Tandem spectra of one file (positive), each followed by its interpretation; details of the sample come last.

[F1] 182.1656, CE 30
182.167:4[precursor] 139.123:100[C8H15N2+ loss of C2H5N] 122.096:2 111.092:13[C6H11N2+ loss of C4H9N] 98.097:5[C6H12N+ loss of C4H8N2] 97.076:7[C5H9N2+ loss of C5H11N] 96.081:2 96.045:4 87.044:3 72.081:5[C4H10N+] 70.065:2
Identity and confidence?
Likely formula C10H19N3 ([M+H]+, ion C10H20N3+). tR 7.9 min.

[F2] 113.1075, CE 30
113.108:48[precursor] 96.081:72[C6H10N+ loss of NH3] 94.065:1 81.057:2 79.054:2 72.081:6[C4H10N+ loss of C2H3N] 70.065:100[C4H8N+ loss of C2H5N] 58.066:12[C3H8N+ loss of C3H5N] 56.050:4[C3H6N+ loss of C3H7N] 53.039:1
Best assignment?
Ion formula C6H13N2+; adduct and structure open. tR 7.9 min.

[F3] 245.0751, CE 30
245.075:100[precursor] 227.064:1[C7H12N2NaO5+ loss of H2O] 202.069:2[C6H13NNaO5+ loss of HNCO] 196.878:2 185.042:3[C6H10NaO5+ loss of CH4N2O] 143.032:1[C4H8NaO4+] 113.021:1[C3H6NaO3+] 83.021:2
Annotation?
Likely formula C7H14N2O6 ([M+Na]+, ion C7H14N2NaO6+). tR 7.9 min.
Possible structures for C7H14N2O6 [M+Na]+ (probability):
  0.39 NC(=O)NC1OC(CO)C(O)C(O)C1O
  0.06 NC(=O)NC1OC(C(O)CO)C(O)C1O (in silico)
  0.55 none of these

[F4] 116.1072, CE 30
116.107:7[precursor] 98.097:5[C6H12N+ loss of H2O] 74.097:4[C4H12N+ loss of C2H2O] 73.084:2 72.081:100[C4H10N+ loss of C2H4O] 70.065:80[C4H8N+ loss of C2H6O]
What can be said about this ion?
Ion formula C6H14NO+; adduct and structure open. tR 7.9 min.

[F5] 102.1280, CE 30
102.128:100[precursor] 74.097:15[C4H12N+ loss of C2H4] 74.060:1 72.081:3[C4H10N+ loss of C2H6] 60.959:1 60.081:11[C3H10N+ loss of C3H6] 58.065:6[C3H8N+ loss of C3H8]
Best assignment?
Ion formula C6H16N+; adduct and structure open. Likely class: Organonitrogen compounds. tR 7.9 min.

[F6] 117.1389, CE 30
117.139:18[precursor] 100.112:100[C6H14N+ loss of NH3] 73.084:19 72.081:56[C4H10N+ loss of C2H7N] 72.045:5 71.069:7 58.065:74[C3H8N+ loss of C3H9N]
Best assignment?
Likely formula C6H16N2 ([M+H]+, ion C6H17N2+). Likely class: Organonitrogen compounds. tR 7.9 min.

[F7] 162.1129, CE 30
162.113:100[precursor] 103.039:16[C4H7O3+ loss of C3H9N] 102.091:3[C5H12NO+ loss of C2H4O2] 100.112:1[C6H14N+ loss of CH2O3] 85.028:2[C4H5O2+ loss of C3H11NO] 60.081:14[C3H10N+]
Best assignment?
Ion formula C7H16NO3+; adduct and structure open. tR 7.9 min.

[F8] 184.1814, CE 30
184.182:10[precursor] 141.139:4 139.123:7[C8H15N2+ loss of C2H7N] 125.021:3 113.108:100[C6H13N2+ loss of C4H9N] 98.097:3 96.081:7[C6H10N+ loss of C4H12N2] 72.081:64[C4H10N+] 70.065:3
Identity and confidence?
Ion formula C10H22N3+; adduct and structure open. tR 7.9 min.

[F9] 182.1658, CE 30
182.166:5[precursor] 139.123:100[C8H15N2+ loss of C2H5N] 122.097:2 113.108:2 111.092:12[C6H11N2+ loss of C4H9N] 98.097:6[C6H12N+ loss of C4H8N2] 97.076:7[C5H9N2+ loss of C5H11N] 96.081:2 96.044:2 87.045:1 72.081:5[C4H10N+] 70.065:2
Which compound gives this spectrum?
Likely formula C10H19N3 ([M+H]+, ion C10H20N3+). tR 7.9 min.

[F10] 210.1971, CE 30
167.155:15[C10H19N2+ loss of C2H5N] 141.001:3 139.123:100[C8H15N2+ loss of C4H9N] 125.108:1 111.092:6[C6H11N2+ loss of C6H13N] 100.112:14[C6H14N+] 98.097:4 97.076:5[C5H9N2+] 95.049:1 72.081:11[C4H10N+]
Which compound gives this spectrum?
Ion formula C12H24N3+; adduct and structure open. tR 7.9 min.

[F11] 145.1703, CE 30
145.170:8[precursor] 121.966:75 100.112:100[C6H14N+ loss of C2H7N] 62.929:14 58.066:65[C3H8N+ loss of C5H13N] 55.010:4
Annotation?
Likely formula C8H20N2 ([M+H]+, ion C8H21N2+). Likely class: Organonitrogen compounds. tR 7.9 min.
Possible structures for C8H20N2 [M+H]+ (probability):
  0.12 1-N,1-N,3-N,3-N-tetramethylbutane-1,3-diamine, CC(CCN(C)C)N(C)C
  0.03 1-N,3-N-diethylbutane-1,3-diamine, CCNCCC(C)NCC
  0.85 none of these

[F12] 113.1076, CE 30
113.108:45[precursor] 96.081:73[C6H10N+ loss of NH3] 94.065:2 81.058:2 79.054:4 72.081:6[C4H10N+ loss of C2H3N] 70.065:100[C4H8N+ loss of C2H5N] 58.065:13[C3H8N+ loss of C3H5N] 56.050:4[C3H6N+ loss of C3H7N] 55.055:1 53.039:1
Annotation?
Ion formula C6H13N2+; adduct and structure open. tR 8.0 min.

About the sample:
Organism or sample type: Homo sapiens
Mass spectrometer: Thermo Q Exactive Plus Orbitrap
Time: time point 1
Method: HILIC, positive mode
Material: jejunum lumen supernatant
Sample metadata: factor: Time point 1
Project: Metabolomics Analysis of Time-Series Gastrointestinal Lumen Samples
